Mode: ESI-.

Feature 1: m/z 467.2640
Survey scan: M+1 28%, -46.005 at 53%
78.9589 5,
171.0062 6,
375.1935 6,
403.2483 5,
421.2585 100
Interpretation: Ion formula C25H39O8-; adduct and structure open. This ion alone may not settle the call. (p = 0.94). Eluted at 263 s. Energy setting: 30.
Peaks:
  403.2483 = C24H35O5- loss of CH2O2 + H2O
  421.2585 = C24H37O6- loss of CH2O2

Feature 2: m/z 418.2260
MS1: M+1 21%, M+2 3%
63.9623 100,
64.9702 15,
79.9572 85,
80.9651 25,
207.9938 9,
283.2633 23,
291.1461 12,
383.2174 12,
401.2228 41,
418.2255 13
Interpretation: Ion C20H36NO6S-, likely [M-H]- of C20H37NO6S; structure open. (p = 0.81). Eluted at 255 s. Energy setting: 30.
Peaks:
  64.9702 = HO2S-
  80.9651 = HO3S-
  283.2633 = C18H35O2-
  401.2228 = C20H35NO5S-•
  418.2255 = precursor

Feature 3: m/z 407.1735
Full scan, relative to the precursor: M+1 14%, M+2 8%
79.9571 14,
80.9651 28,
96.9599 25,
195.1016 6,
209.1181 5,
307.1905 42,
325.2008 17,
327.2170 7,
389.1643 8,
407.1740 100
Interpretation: Ion formula C18H31O8S-; adduct and structure open. (p = 0.92). Eluted at 255 s. Energy setting: 30.
Peaks:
  80.9651 = HO3S-
  96.9599 = HO4S-
  195.1016 = C11H15O3-
  209.1181 = C12H17O3-
  307.1905 = C18H27O4- loss of H4O4S
  325.2008 = C18H29O5- loss of H2O3S
  327.2170 = C18H31O5- loss of SO3
  389.1643 = C18H29O7S- loss of H2O
  407.1740 = precursor

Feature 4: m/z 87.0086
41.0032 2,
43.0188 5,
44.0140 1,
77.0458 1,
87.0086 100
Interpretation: Ion formula C3H3O3-; adduct and structure open. (p = 1.00). Eluted at 256 s. Energy setting: 30.
Peaks:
  41.0032 = C2HO- loss of CH2O2
  43.0188 = C2H3O- loss of CO2
  87.0086 = precursor

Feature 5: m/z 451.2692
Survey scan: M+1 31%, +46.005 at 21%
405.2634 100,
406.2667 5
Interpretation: Ion formula C25H39O7-; adduct and structure open. (p = 1.00). Eluted at 260 s. Energy setting: 30.
Peaks:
  405.2634 = C24H37O5- loss of CH2O2

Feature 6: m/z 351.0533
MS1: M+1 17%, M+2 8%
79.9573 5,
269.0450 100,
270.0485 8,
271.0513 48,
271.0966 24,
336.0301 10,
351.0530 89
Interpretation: Ion C16H15O7S-, likely [M-H]- of C16H16O7S; structure open. (p = 0.90). Eluted at 255 s. Energy setting: 30.
Peaks:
  269.0450 = C15H9O5- loss of CH6O2S
  271.0966 = C16H15O4- loss of SO3
  336.0301 = C15H12O7S-•
  351.0530 = precursor

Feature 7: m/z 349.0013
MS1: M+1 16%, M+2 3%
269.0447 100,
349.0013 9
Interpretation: Ion C15H9O8S-, likely [M-H]- of C15H10O8S; structure open. (p = 0.96). Eluted at 253 s. Energy setting: 30.
Peaks:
  269.0447 = C15H9O5- loss of SO3
  349.0013 = precursor

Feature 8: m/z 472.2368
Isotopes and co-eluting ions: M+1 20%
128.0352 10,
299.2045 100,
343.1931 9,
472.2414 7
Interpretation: Unknown. Eluted at 260 s. Energy setting: 30.

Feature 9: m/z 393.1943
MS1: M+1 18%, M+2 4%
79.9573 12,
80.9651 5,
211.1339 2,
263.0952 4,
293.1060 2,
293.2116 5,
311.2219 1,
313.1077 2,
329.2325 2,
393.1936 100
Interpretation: Ion C18H33O7S-, likely [M-H]- of C18H34O7S; structure open. (p = 0.98). Eluted at 259 s. Energy setting: 30.
Peaks:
  80.9651 = HO3S-
  211.1339 = C12H19O3-
  263.0952 = C11H19O5S-
  293.1060 = C12H21O6S-
  293.2116 = C18H29O3- loss of H4O4S
  311.2219 = C18H31O4- loss of H2O3S
  329.2325 = C18H33O5- loss of O2S
  393.1936 = precursor

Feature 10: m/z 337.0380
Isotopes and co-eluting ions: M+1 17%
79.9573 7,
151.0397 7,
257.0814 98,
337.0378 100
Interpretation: Ion formula C15H13O7S-; adduct and structure open. (p = 0.98). Eluted at 257 s. Energy setting: 30.
Peaks:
  151.0397 = C8H7O3-
  257.0814 = C15H13O4- loss of SO3
  337.0378 = precursor

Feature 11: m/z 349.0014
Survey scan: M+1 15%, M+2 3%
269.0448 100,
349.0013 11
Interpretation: Ion C15H9O8S-, likely [M-H]- of C15H10O8S; structure open. (p = 0.96). Eluted at 261 s. Energy setting: 30.
Peaks:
  269.0448 = C15H9O5- loss of SO3
  349.0013 = precursor

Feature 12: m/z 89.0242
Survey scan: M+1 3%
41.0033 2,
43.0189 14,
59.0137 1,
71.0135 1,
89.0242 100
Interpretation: Ion formula C3H5O3-; adduct and structure open. Possibly formed in the source. (p = 1.00). Eluted at 258 s. Energy setting: 30.
Peaks:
  41.0033 = C2HO- loss of CH4O2
  43.0189 = C2H3O- loss of CH2O2
  59.0137 = C2H3O2- loss of CH2O
  71.0135 = C3H3O2- loss of H2O
  89.0242 = precursor

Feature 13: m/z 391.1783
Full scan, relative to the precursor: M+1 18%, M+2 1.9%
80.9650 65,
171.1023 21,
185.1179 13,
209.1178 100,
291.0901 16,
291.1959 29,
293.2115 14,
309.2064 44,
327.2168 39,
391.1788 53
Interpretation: Ion C18H31O7S-, likely [M-H]- of C18H32O7S; structure open. (p = 0.92). Eluted at 265 s. Energy setting: 30.
Peaks:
  80.9650 = HO3S-
  171.1023 = C9H15O3-
  185.1179 = C10H17O3-
  209.1178 = C12H17O3-
  291.0901 = C12H19O6S-
  291.1959 = C18H27O3- loss of H4O4S
  293.2115 = C18H29O3- loss of H2O4S
  309.2064 = C18H29O4- loss of H2O3S
  327.2168 = C18H31O5- loss of O2S
  391.1788 = precursor

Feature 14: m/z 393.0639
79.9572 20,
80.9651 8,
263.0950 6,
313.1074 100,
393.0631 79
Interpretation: Ion C18H17O8S-, likely [M-H]- of C18H18O8S; structure open. (p = 0.97). Eluted at 252 s. Energy setting: 30.
Peaks:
  80.9651 = HO3S-
  313.1074 = C18H17O5- loss of SO3
  393.0631 = precursor

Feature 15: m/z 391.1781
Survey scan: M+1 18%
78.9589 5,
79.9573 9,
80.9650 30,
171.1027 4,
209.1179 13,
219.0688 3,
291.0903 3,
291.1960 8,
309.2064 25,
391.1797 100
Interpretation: Ion formula C18H31O7S-; adduct and structure open. (p = 0.93). Eluted at 261 s. Energy setting: 30.
Peaks:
  80.9650 = HO3S-
  171.1027 = C9H15O3-
  209.1179 = C12H17O3-
  219.0688 = C9H15O4S-
  291.0903 = C12H19O6S-
  291.1960 = C18H27O3- loss of H4O4S
  309.2064 = C18H29O4- loss of H2O3S
  391.1797 = precursor

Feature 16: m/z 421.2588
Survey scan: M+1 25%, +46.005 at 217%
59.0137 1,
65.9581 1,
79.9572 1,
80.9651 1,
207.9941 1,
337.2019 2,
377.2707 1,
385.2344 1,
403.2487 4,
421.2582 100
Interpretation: Ion formula C24H37O6-; adduct and structure open. (p = 0.99). Eluted at 255 s. Energy setting: 30.
Peaks:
  59.0137 = C2H3O2-
  337.2019 = C19H29O5- loss of C5H8O
  403.2487 = C24H35O5- loss of H2O
  421.2582 = precursor

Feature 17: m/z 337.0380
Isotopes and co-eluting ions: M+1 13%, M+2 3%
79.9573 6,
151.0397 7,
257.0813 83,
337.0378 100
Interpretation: Ion formula C15H13O7S-; adduct and structure open. (p = 0.98). Eluted at 252 s. Energy setting: 30.
Peaks:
  151.0397 = C8H7O3-
  257.0813 = C15H13O4- loss of SO3
  337.0378 = precursor

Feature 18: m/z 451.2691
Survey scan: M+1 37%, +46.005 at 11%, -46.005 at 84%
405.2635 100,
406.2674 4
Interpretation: Ion formula C25H39O7-; adduct and structure open. Class: Steroids and steroid derivatives. (p = 1.00). Eluted at 265 s. Energy setting: 30.
Peaks:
  405.2635 = C24H37O5- loss of CH2O2

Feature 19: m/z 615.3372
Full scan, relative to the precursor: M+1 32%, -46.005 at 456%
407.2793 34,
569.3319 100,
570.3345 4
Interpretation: Ion formula C31H51O12-; adduct and structure open. (p = 1.00). Eluted at 253 s. Energy setting: 30.
Peaks:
  407.2793 = C24H39O5-
  569.3319 = C30H49O10- loss of CH2O2

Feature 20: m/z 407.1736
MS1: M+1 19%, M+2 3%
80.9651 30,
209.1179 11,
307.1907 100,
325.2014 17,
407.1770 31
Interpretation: Ion formula C18H31O8S-; adduct and structure open. (p = 0.92). Eluted at 259 s. Energy setting: 30.
Peaks:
  80.9651 = HO3S-
  209.1179 = C12H17O3-
  307.1907 = C18H27O4- loss of H4O4S
  325.2014 = C18H29O5- loss of H2O3S
  407.1770 = precursor

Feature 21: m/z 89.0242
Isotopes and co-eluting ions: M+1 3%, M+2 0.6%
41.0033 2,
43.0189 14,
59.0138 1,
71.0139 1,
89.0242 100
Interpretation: Ion formula C3H5O3-; adduct and structure open. Possibly formed in the source. (p = 1.00). Eluted at 262 s. Energy setting: 30.
Peaks:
  41.0033 = C2HO- loss of CH4O2
  43.0189 = C2H3O- loss of CH2O2
  59.0138 = C2H3O2- loss of CH2O
  71.0139 = C3H3O2- loss of H2O
  89.0242 = precursor

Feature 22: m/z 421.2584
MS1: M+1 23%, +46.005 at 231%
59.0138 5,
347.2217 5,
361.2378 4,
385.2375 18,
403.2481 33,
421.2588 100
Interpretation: Ion formula C24H37O6-; adduct and structure open. (p = 0.99). Eluted at 251 s. Energy setting: 30.
Peaks:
  59.0138 = C2H3O2-
  347.2217 = C21H31O4- loss of C3H6O2
  361.2378 = C22H33O4- loss of C2H4O2
  385.2375 = C24H33O4- loss of 2 H2O
  403.2481 = C24H35O5- loss of H2O
  421.2588 = precursor

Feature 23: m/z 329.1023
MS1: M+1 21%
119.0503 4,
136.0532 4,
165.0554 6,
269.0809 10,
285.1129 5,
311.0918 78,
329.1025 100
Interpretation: Ion formula C18H17O6-; adduct and structure open. (p = 1.00). Eluted at 253 s. Energy setting: 30.
Peaks:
  119.0503 = C8H7O-
  165.0554 = C9H9O3-
  269.0809 = C16H13O4- loss of C2H4O2
  285.1129 = C17H17O4- loss of CO2
  311.0918 = C18H15O5- loss of H2O
  329.1025 = precursor

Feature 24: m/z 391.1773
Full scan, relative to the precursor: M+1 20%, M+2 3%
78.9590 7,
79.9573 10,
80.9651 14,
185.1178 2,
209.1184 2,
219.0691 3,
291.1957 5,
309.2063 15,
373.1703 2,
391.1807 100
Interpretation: Ion formula C18H31O7S-; adduct and structure open. (p = 0.93). Eluted at 260 s. Energy setting: 30.
Peaks:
  80.9651 = HO3S-
  185.1178 = C10H17O3-
  209.1184 = C12H17O3-
  219.0691 = C9H15O4S-
  291.1957 = C18H27O3- loss of H4O4S
  309.2063 = C18H29O4- loss of H2O3S
  391.1807 = precursor

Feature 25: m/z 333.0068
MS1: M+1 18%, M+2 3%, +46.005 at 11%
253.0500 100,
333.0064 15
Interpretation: Ion C15H9O7S-, likely [M-H]- of C15H10O7S; structure open. (p = 0.99). Eluted at 255 s. Energy setting: 30.
Structure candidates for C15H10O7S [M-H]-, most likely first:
  Daidzein 4'-sulfate, O=c1c(-c2ccc(OS(=O)(=O)O)cc2)coc2cc(O)ccc12, p=0.10
  [3-(4-hydroxyphenyl)-4-oxochromen-7-yl] hydrogen sulfate, O=c1c(-c2ccc(O)cc2)coc2cc(OS(=O)(=O)O)ccc12, p=0.03
  not listed, p=0.87
Peaks:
  253.0500 = C15H9O4- loss of SO3
  333.0064 = precursor

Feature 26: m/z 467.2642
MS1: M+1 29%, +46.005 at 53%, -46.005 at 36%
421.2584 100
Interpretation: Ion formula C25H39O8-; adduct and structure open. Class: Steroids and steroid derivatives. (p = 1.00). Eluted at 255 s. Energy setting: 30.
Peaks:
  421.2584 = C24H37O6- loss of CH2O2

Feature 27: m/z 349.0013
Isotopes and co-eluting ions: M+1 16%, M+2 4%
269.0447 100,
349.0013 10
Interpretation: Ion C15H9O8S-, likely [M-H]- of C15H10O8S; structure open. (p = 0.96). Eluted at 257 s. Energy setting: 30.
Peaks:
  269.0447 = C15H9O5- loss of SO3
  349.0013 = precursor

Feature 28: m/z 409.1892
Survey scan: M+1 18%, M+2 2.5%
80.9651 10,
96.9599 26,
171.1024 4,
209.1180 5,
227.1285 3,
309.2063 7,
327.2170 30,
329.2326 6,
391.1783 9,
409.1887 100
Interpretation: Ion C18H33O8S-, likely [M-H]- of C18H34O8S; structure open. (p = 0.99). Eluted at 255 s. Energy setting: 30.
Peaks:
  80.9651 = HO3S-
  96.9599 = HO4S-
  171.1024 = C9H15O3-
  209.1180 = C12H17O3-
  227.1285 = C12H19O4-
  309.2063 = C18H29O4- loss of H4O4S
  327.2170 = C18H31O5- loss of H2O3S
  329.2326 = C18H33O5- loss of SO3
  391.1783 = C18H31O7S- loss of H2O
  409.1887 = precursor

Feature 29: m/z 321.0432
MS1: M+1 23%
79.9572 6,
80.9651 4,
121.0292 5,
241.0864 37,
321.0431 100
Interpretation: Ion C15H13O6S-, likely [M-H]- of C15H14O6S; structure open. (p = 0.99). Eluted at 254 s. Energy setting: 30.
Structure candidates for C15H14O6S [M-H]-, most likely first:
  O=S(=O)(O)Oc1ccc(C2COc3cc(O)ccc3C2)cc1, p=0.44
  O=S(=O)(O)Oc1ccc2c(c1)OCC(c1ccc(O)cc1)C2 (in silico), p=0.03
  not listed, p=0.53
Peaks:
  80.9651 = HO3S-
  121.0292 = C7H5O2-
  241.0864 = C15H13O3- loss of SO3
  321.0431 = precursor

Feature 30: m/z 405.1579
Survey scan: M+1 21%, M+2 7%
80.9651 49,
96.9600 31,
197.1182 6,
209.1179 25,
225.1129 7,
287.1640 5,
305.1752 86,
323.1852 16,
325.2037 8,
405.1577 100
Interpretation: Tentative composition C18H29O8S-. (p = 0.51). Eluted at 256 s. Energy setting: 30.
Peaks:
  80.9651 = HO3S-
  96.9600 = HO4S-
  197.1182 = C11H17O3-
  209.1179 = C12H17O3-
  225.1129 = C12H17O4-
  305.1752 = C18H25O4- loss of H4O4S
  323.1852 = C18H27O5- loss of H2O3S
  405.1577 = precursor

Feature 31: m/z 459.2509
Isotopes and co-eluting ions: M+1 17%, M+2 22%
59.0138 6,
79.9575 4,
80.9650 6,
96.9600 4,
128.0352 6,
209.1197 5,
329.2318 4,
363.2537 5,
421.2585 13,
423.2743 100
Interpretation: Ion C24H40ClO6-, likely [M+Cl]- of C24H40O6; structure open. (p = 0.90). Eluted at 263 s. Energy setting: 30.
Structure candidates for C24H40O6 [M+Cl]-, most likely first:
  CC(CCC(=O)O)C1CCC2C3C(O)C(O)C4CC(O)CCC4(C)C3CC(O)C12C, p=0.30
  CC(C(O)CC(=O)O)C1CCC2C3C(O)CC4CC(O)CCC4(C)C3CC(O)C12C, p=0.16
  1beta-Hydroxycholic acid, CC(CCC(=O)O)C1CCC2C3C(O)CC4CC(O)CC(O)C4(C)C3CC(O)C12C, p=0.03
  not listed, p=0.51
Peaks:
  59.0138 = C2H3O2-
  329.2318 = C18H33O5-
  363.2537 = C22H35O4- loss of C2H5ClO2
  423.2743 = C24H39O6- loss of HCl

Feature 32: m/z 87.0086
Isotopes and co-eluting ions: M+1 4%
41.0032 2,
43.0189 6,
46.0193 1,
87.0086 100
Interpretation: Ion formula C3H3O3-; adduct and structure open. (p = 1.00). Eluted at 261 s. Energy setting: 30.
Peaks:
  41.0032 = C2HO- loss of CH2O2
  43.0189 = C2H3O- loss of CO2
  87.0086 = precursor

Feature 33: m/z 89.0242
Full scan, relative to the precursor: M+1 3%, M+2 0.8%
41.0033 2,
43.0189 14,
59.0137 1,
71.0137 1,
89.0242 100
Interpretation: Ion formula C3H5O3-; adduct and structure open. Possibly formed in the source. (p = 1.00). Eluted at 254 s. Energy setting: 30.
Peaks:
  41.0033 = C2HO- loss of CH4O2
  43.0189 = C2H3O- loss of CH2O2
  59.0137 = C2H3O2- loss of CH2O
  71.0137 = C3H3O2- loss of H2O
  89.0242 = precursor

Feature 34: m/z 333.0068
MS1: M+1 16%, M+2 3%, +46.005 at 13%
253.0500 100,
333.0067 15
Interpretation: Ion C15H9O7S-, likely [M-H]- of C15H10O7S; structure open. (p = 0.99). Eluted at 251 s. Energy setting: 30.
Structure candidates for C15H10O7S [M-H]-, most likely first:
  Daidzein 4'-sulfate, O=c1c(-c2ccc(OS(=O)(=O)O)cc2)coc2cc(O)ccc12, p=0.10
  [3-(4-hydroxyphenyl)-4-oxochromen-7-yl] hydrogen sulfate, O=c1c(-c2ccc(O)cc2)coc2cc(OS(=O)(=O)O)ccc12, p=0.03
  not listed, p=0.87
Peaks:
  253.0500 = C15H9O4- loss of SO3
  333.0067 = precursor

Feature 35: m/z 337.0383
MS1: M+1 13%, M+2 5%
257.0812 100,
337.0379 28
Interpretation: Ion C15H13O7S-, likely [M-H]- of C15H14O7S; structure open. (p = 0.98). Eluted at 261 s. Energy setting: 30.
Peaks:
  257.0812 = C15H13O4- loss of SO3
  337.0379 = precursor

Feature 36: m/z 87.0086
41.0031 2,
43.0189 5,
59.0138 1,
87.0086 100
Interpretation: Ion formula C3H3O3-; adduct and structure open. (p = 1.00). Eluted at 252 s. Energy setting: 30.
Peaks:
  41.0031 = C2HO- loss of CH2O2
  43.0189 = C2H3O- loss of CO2
  59.0138 = C2H3O2- loss of CO
  87.0086 = precursor

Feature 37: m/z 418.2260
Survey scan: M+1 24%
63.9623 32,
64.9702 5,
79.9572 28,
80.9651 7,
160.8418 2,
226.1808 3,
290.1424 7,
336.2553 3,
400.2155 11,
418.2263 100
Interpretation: Ion C20H36NO6S-, likely [M-H]- of C20H37NO6S; structure open. (p = 0.86). Eluted at 259 s. Energy setting: 30.
Peaks:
  64.9702 = HO2S-
  80.9651 = HO3S-
  226.1808 = C13H24NO2-
  290.1424 = C13H24NO4S-
  400.2155 = C20H34NO5S- loss of H2O
  418.2263 = precursor

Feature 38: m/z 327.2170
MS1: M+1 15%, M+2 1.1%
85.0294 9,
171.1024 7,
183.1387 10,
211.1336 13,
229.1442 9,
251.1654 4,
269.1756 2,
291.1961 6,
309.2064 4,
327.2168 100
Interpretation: C18H32O5, [M-H]-: FA 18:2;O3 or an isomer (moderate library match). Eluted at 265 s. Energy setting: 30.
Peaks:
  85.0294 = C4H5O2-
  171.1024 = C9H15O3-
  183.1387 = C11H19O2-
  211.1336 = C12H19O3-
  229.1442 = C12H21O4- loss of C6H10O
  291.1961 = C18H27O3- loss of 2 H2O
  309.2064 = C18H29O4- loss of H2O
  327.2168 = precursor

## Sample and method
Organism: Mus musculus
Acquired on: Thermo Orbitrap Exploris 120
Material: ileal contents
Extract: 80% methanol-water
Dose: 24 mg/kg
Time: 8 weeks
Strain: C57BL/6J
Treatment: sodium fluoride (gavage)
Study: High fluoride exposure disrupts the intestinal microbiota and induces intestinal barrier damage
